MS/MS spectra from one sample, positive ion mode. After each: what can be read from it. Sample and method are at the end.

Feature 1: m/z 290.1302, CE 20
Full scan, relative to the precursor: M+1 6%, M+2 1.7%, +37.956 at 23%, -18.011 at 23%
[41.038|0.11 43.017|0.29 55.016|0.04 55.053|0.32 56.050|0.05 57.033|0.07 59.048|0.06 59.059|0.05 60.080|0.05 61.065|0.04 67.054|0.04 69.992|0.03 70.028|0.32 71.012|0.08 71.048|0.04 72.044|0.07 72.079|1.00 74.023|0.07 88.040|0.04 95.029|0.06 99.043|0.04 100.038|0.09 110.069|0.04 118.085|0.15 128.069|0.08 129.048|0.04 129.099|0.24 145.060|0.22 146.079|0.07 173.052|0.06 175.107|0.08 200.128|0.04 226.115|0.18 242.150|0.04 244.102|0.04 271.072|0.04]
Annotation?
Ion C11H20N3O6+, likely [M+H]+ of C11H19N3O6; structure open. Confidence 0.95. tR 4.8 min.
Possible structures for C11H19N3O6 [M+H]+ (probability): Asp-Gly-Val, CC(C)C(NC(=O)CNC(=O)C(N)CC(=O)O)C(=O)O, p=9% | CC(C)C(NC(=O)CNC(=O)CC(N)C(=O)O)C(=O)O (in silico), p=5% | not listed, p=86%
Peak formulas, by exact mass: 41.038 = C3H5+ | 43.017 = C2H3O+ | 55.053 = C4H7+ | 56.050 = C3H6N+ | 57.033 = C3H5O+ | 59.048 = C3H7O+ | 59.059 = C2H7N2+ | 60.080 = C3H10N+ | 67.054 = C5H7+ | 70.028 = C3H4NO+ | 71.012 = C3H3O2+ | 72.044 = C3H6NO+ | 72.079 = C4H10N+ | 74.023 = C2H4NO2+ | 88.040 = C3H6NO2+ | 100.038 = C4H6NO2+ | 110.069 = C5H8N3+ | 118.085 = C5H12NO2+ | 128.069 = C6H10NO2+ | 145.060 = C5H9N2O3+ | 146.079 = C6H12NO3+ | 175.107 = C7H15N2O3+

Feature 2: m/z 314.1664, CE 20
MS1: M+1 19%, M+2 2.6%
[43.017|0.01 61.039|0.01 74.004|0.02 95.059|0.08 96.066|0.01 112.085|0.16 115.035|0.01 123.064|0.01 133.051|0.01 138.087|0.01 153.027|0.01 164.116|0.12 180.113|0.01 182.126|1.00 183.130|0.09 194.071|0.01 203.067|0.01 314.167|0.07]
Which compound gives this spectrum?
Ion C14H24N3O5+, likely [M+H]+ of C14H23N3O5; structure open. Confidence 0.97. tR 4.9 min.
Peak formulas, by exact mass: 95.059 = C5H7N2+ | 112.085 = C5H10N3+ | 164.116 = C9H14N3+ | 182.126 = C9H16N3O+ | 314.167 = C14H24N3O5+ precursor

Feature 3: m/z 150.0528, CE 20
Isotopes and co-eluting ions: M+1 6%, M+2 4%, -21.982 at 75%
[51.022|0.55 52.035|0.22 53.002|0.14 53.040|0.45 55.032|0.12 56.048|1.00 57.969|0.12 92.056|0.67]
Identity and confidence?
Composition C6H9NNaO2+; not identified further. This ion alone may not settle the call. Confidence 0.93. tR 4.8 min.
Peak formulas, by exact mass: 53.002 = C3HO+ (loss of C3H8NNaO) | 53.040 = C4H5+ (loss of C2H4NNaO2) | 56.048 = C3H6N+ (loss of C3H3NaO2)

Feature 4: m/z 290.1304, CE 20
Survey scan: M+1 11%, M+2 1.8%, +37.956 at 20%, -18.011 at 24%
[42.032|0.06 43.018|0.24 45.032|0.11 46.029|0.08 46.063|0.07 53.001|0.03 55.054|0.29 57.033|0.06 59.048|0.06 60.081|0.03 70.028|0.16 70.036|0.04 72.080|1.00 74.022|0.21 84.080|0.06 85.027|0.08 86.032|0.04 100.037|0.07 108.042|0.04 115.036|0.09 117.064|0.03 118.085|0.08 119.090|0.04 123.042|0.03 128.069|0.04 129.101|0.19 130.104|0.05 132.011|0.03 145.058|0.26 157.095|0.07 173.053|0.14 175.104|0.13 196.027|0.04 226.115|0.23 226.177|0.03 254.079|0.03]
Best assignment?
Ion C11H20N3O6+, likely [M+H]+ of C11H19N3O6; structure open. Confidence 0.95. tR 4.8 min.
Possible structures for C11H19N3O6 [M+H]+ (probability): Asp-Gly-Val, CC(C)C(NC(=O)CNC(=O)C(N)CC(=O)O)C(=O)O, p=9% | CC(C)C(NC(=O)CNC(=O)CC(N)C(=O)O)C(=O)O (in silico), p=5% | not listed, p=86%
Peak formulas, by exact mass: 42.032 = C2H4N+ | 43.018 = C2H3O+ | 46.029 = CH4NO+ | 46.063 = C2H8N+ | 55.054 = C4H7+ | 57.033 = C3H5O+ | 70.028 = C3H4NO+ | 72.080 = C4H10N+ | 74.022 = C2H4NO2+ | 84.080 = C5H10N+ | 85.027 = C4H5O2+ | 108.042 = C6H6NO+ | 118.085 = C5H12NO2+ | 128.069 = C6H10NO2+ | 129.101 = C6H13N2O+ | 157.095 = C7H13N2O2+ | 173.053 = C6H9N2O4+

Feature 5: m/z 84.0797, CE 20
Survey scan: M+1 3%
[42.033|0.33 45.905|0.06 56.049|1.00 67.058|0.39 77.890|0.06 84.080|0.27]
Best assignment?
Composition C5H10N+; not identified further. Possibly formed in the source. Confidence 1.00. tR 4.8 min.
Peak formulas, by exact mass: 42.033 = C2H4N+ (loss of C3H6) | 56.049 = C3H6N+ (loss of C2H4) | 84.080 = C5H10N+ precursor

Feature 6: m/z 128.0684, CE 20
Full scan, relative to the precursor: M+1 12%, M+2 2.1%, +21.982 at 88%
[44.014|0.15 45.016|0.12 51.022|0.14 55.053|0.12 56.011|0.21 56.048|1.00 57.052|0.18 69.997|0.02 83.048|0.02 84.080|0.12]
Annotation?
Composition C6H10NO2+; not identified further. Possibly formed in the source. Confidence 1.00. tR 4.8 min.
Peak formulas, by exact mass: 44.014 = CH2NO+ (loss of C5H8O) | 51.022 = C4H3+ (loss of C2H7NO2) | 55.053 = C4H7+ (loss of C2H3NO2) | 56.011 = C2H2NO+ (loss of C4H8O) | 56.048 = C3H6N+ (loss of C3H4O2) | 84.080 = C5H10N+ (loss of CO2)

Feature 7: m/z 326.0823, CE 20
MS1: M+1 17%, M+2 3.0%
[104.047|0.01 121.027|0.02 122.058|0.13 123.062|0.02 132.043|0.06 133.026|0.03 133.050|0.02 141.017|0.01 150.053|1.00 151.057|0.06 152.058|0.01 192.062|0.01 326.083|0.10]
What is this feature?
Ion C14H16NO8+, likely [M+H]+ of C14H15NO8; structure open. Confidence 0.93. tR 4.8 min.
Peak formulas, by exact mass: 122.058 = C7H8NO+ | 132.043 = C8H6NO+ | 150.053 = C8H8NO2+ | 326.083 = C14H16NO8+ precursor

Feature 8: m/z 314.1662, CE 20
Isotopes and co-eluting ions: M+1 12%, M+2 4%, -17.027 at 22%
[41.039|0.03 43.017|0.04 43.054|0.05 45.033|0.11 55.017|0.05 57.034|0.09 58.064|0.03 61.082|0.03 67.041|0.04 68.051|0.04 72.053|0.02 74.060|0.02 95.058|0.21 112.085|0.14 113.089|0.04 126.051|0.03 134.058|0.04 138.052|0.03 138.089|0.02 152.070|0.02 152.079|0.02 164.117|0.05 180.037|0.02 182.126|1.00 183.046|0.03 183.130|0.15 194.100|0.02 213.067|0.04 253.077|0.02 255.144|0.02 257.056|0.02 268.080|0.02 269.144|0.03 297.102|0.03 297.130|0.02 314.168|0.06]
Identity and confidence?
Ion C14H24N3O5+, likely [M+H]+ of C14H23N3O5; structure open. Confidence 0.91. tR 4.8 min.
Peak formulas, by exact mass: 43.017 = C2H3O+ | 43.054 = C3H7+ | 45.033 = C2H5O+ | 55.017 = C3H3O+ | 57.034 = C3H5O+ | 95.058 = C5H7N2+ | 112.085 = C5H10N3+ | 134.058 = C8H8NO+ | 164.117 = C9H14N3+ | 182.126 = C9H16N3O+ | 314.168 = C14H24N3O5+ precursor

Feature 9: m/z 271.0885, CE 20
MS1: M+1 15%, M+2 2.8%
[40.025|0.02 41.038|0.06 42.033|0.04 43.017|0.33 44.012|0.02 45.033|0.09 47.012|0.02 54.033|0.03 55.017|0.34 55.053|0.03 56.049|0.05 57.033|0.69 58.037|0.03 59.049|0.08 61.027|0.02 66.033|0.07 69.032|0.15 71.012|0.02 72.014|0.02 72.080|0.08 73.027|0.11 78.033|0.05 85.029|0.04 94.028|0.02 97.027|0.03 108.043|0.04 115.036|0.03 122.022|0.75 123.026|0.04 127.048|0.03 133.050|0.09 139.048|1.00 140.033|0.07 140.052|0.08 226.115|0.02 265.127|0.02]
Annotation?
Ion C11H15N2O6+, likely [M+H]+ of C11H14N2O6; structure open. Confidence 0.91. tR 4.9 min.
Peak formulas, by exact mass: 41.038 = C3H5+ | 43.017 = C2H3O+ | 45.033 = C2H5O+ | 55.017 = C3H3O+ | 56.049 = C3H6N+ | 57.033 = C3H5O+ | 59.049 = C3H7O+ | 66.033 = C4H4N+ | 69.032 = C4H5O+ | 72.080 = C4H10N+ | 73.027 = C3H5O2+ | 78.033 = C5H4N+ | 85.029 = C4H5O2+ | 108.043 = C6H6NO+ | 122.022 = C6H4NO2+ | 133.050 = C5H9O4+ | 139.048 = C6H7N2O2+ | 140.033 = C6H6NO3+

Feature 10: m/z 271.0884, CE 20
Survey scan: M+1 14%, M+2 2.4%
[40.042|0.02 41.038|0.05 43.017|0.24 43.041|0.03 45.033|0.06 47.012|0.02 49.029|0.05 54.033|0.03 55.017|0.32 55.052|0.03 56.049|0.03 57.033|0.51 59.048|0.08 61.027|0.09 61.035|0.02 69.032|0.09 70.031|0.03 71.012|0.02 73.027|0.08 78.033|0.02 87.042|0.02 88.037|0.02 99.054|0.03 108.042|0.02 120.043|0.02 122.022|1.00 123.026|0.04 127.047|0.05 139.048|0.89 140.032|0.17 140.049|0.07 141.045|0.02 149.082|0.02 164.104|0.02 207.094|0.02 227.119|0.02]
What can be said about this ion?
Ion C11H15N2O6+, likely [M+H]+ of C11H14N2O6; structure open. Confidence 0.91. tR 4.9 min.
Peak formulas, by exact mass: 41.038 = C3H5+ | 43.017 = C2H3O+ | 45.033 = C2H5O+ | 49.029 = CH5O2+ | 55.017 = C3H3O+ | 57.033 = C3H5O+ | 59.048 = C3H7O+ | 61.027 = C2H5O2+ | 69.032 = C4H5O+ | 73.027 = C3H5O2+ | 122.022 = C6H4NO2+ | 139.048 = C6H7N2O2+ | 140.032 = C6H6NO3+

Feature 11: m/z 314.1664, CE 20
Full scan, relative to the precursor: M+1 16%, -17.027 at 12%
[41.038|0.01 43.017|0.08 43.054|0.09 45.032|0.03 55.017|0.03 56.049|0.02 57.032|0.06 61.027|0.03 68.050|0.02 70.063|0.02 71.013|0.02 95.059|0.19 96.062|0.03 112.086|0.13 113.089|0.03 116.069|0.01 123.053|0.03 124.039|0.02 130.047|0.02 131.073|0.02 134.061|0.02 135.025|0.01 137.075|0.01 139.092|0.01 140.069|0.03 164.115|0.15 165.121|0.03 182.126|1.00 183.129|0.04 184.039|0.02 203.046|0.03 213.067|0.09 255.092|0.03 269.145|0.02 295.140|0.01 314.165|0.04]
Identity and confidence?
Ion C14H24N3O5+, likely [M+H]+ of C14H23N3O5; structure open. Confidence 0.92. tR 4.8 min.
Peak formulas, by exact mass: 43.017 = C2H3O+ | 43.054 = C3H7+ | 57.032 = C3H5O+ | 95.059 = C5H7N2+ | 112.086 = C5H10N3+ | 182.126 = C9H16N3O+

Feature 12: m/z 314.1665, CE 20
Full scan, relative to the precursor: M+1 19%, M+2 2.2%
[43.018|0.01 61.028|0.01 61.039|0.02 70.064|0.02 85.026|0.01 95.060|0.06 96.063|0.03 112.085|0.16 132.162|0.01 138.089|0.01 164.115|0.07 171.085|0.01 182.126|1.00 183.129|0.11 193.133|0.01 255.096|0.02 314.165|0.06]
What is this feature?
Ion C14H24N3O5+, likely [M+H]+ of C14H23N3O5; structure open. Confidence 0.96. tR 4.9 min.
Peak formulas, by exact mass: 95.060 = C5H7N2+ | 112.085 = C5H10N3+ | 182.126 = C9H16N3O+

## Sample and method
Sample origin: Homo sapiens
MS platform: Bruker TIMS tof MS
Material: urine
Extract: FASP filtrate
This injection: factor: Metabolite peak Area; sample source: Urine; chromatography: Reversed phase; Bruker Intensity Solo 1.8 C18-2 (2.1 × 100 mm 1.8 μm 90 Å)
Title: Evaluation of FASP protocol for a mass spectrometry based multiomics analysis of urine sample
